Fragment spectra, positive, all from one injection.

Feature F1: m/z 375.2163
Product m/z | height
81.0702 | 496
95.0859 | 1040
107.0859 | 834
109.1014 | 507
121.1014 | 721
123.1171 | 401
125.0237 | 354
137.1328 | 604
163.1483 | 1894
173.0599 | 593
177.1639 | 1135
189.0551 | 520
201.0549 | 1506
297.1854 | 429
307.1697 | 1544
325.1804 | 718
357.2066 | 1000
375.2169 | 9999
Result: Composition C22H31O5+; not identified further. Retention 573 s.
Peak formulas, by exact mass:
  375.2169 C22H31O5+ precursor
  357.2066 C22H29O4+ loss of H2O
  325.1804 C21H25O3+ loss of CH6O2
  307.1697 C21H23O2+ loss of CH8O3
  297.1854 C20H25O2+ loss of C2H6O3
  201.0549 C12H9O3+ loss of C10H22O2
  189.0551 C11H9O3+ loss of C11H22O2
  177.1639 C13H21+ loss of C9H10O5
  173.0599 C11H9O2+
  163.1483 C12H19+
  137.1328 C10H17+
  125.0237 C6H5O3+
  123.1171 C9H15+
  121.1014 C9H13+
  109.1014 C8H13+
  107.0859 C8H11+
  95.0859 C7H11+
  81.0702 C6H9+

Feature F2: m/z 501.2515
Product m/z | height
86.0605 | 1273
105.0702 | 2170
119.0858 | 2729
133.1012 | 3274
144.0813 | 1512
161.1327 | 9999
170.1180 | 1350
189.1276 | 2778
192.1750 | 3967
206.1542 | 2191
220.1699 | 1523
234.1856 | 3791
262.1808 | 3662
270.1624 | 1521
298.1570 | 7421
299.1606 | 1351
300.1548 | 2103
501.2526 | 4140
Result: [M+H]+ of C28H37ClN2O4; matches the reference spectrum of COC1=CC(=O)N(C(=O)C(C)=CC(C)CCC(=CCl)CCCN(C)C(C)=O)C1Cc1ccccc1. Retention 583 s.
Peak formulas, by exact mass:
  501.2526 C28H38ClN2O4+ precursor
  298.1570 C16H25ClNO2+ (piece *C(=O)C(C)=CC(C)CCC(=CCl)CCCN(C)C(C)=O)
  270.1624 C15H25ClNO+ (piece *C(C)=CC(C)CCC(=CCl)CCCN(C)C(C)=O)
  262.1808 C16H24NO2+
  234.1856 C15H24NO+
  220.1699 C14H22NO+
  206.1542 C13H20NO+
  192.1750 C13H22N+
  189.1276 C13H17O+
  161.1327 C12H17+
  133.1012 C10H13+
  119.0858 C9H11+
  105.0702 C8H9+
  86.0605 C4H8NO+ (piece *CN(C)C(C)=O)

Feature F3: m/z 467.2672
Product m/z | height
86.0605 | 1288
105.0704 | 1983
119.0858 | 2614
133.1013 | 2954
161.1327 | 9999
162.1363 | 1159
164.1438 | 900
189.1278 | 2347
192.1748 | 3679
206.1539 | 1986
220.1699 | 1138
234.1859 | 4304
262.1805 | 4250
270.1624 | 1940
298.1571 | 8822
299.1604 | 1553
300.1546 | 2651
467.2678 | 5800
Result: C25H40ClN2O4+; most likely C25H39ClN2O4 as [M+H]+. No structure assigned. Likely class: Carboxylic acids and derivatives. Retention 591 s.
Ranked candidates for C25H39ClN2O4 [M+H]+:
  Smenamide D, COC1=CC(=O)N(C(=O)C(C)=CC(C)CCC(=CCl)CCCN(C)C(C)=O)C1CC(C)C, p=0.31
  something else, p=0.69
Peak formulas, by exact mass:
  467.2678 C25H40ClN2O4+ precursor
  298.1571 C16H25ClNO2+ loss of C9H15NO2
  270.1624 C15H25ClNO+ loss of C10H15NO3
  262.1805 C16H24NO2+
  234.1859 C15H24NO+
  220.1699 C14H22NO+
  206.1539 C13H20NO+
  192.1748 C13H22N+
  189.1278 C13H17O+
  164.1438 C11H18N+
  161.1327 C12H17+
  133.1013 C10H13+
  119.0858 C9H11+
  105.0704 C8H9+
  86.0605 C4H8NO+

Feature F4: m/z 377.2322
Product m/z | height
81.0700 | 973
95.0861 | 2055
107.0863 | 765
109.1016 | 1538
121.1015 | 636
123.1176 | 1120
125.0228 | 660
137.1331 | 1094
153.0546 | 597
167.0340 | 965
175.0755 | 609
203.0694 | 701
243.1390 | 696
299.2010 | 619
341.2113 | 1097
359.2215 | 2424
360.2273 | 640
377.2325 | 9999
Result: Composition C22H33O5+; not identified further. Retention 610 s.
Peak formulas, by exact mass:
  377.2325 C22H33O5+ precursor
  359.2215 C22H31O4+ loss of H2O
  341.2113 C22H29O3+ loss of 2 H2O
  299.2010 C20H27O2+ loss of C2H6O3
  243.1390 C16H19O2+ loss of C6H14O3
  203.0694 C12H11O3+ loss of C10H22O2
  175.0755 C11H11O2+
  167.0340 C8H7O4+
  153.0546 C8H9O3+
  137.1331 C10H17+
  125.0228 C6H5O3+
  123.1176 C9H15+
  121.1015 C9H13+
  109.1016 C8H13+
  107.0863 C8H11+
  95.0861 C7H11+
  81.0700 C6H9+

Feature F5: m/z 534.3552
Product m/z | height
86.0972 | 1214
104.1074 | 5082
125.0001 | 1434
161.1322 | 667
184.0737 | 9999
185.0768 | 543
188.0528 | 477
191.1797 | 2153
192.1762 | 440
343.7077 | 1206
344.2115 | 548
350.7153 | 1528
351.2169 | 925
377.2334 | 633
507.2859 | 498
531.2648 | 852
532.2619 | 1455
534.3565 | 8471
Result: Fragments are those of a lysophosphatidylcholine. Mass fits LPC 19:2, C27H52NO7P, as [M+H]+. Double-bond position and branching are not determined. Retention 610 s.
Peak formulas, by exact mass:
  534.3565 C27H53NO7P+ precursor
  184.0737 C5H15NO4P+
  161.1322 C12H17+
  125.0001 C2H6O4P+
  104.1074 C5H14NO+
  86.0972 C5H12N+

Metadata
Organism: Smenospongia (sponge)
Study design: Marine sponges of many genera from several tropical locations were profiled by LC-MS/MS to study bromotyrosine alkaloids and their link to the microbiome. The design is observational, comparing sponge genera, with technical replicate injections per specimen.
Material: frozen sponge tissue
Extract: dichloromethane-methanol (1:1)
Setting: Florida Keys
Method: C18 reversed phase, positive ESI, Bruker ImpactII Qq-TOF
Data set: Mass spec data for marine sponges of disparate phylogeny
